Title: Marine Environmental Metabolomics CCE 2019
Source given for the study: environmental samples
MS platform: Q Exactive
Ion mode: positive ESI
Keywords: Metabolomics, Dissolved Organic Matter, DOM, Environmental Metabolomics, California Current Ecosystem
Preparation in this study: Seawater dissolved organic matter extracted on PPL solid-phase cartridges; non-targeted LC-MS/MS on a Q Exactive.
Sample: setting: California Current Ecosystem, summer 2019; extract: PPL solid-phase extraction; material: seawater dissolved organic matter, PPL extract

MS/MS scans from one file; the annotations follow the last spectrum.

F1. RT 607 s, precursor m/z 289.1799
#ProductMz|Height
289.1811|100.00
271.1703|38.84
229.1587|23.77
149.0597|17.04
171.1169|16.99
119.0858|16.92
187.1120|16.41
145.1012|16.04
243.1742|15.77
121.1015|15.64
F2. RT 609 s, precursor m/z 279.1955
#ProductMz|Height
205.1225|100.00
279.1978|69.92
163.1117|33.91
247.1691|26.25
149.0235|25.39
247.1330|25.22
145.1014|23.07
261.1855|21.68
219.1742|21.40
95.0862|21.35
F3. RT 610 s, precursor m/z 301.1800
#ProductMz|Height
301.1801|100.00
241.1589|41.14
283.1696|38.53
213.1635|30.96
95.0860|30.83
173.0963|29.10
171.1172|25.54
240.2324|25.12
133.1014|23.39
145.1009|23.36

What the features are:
F1 (289.1799): Composition C18H25O3+; not identified further.
F2 (279.1955): Composition C17H27O3+; not identified further. (p = 1.00)
F3 (301.1800): Composition C19H25O3+; not identified further.
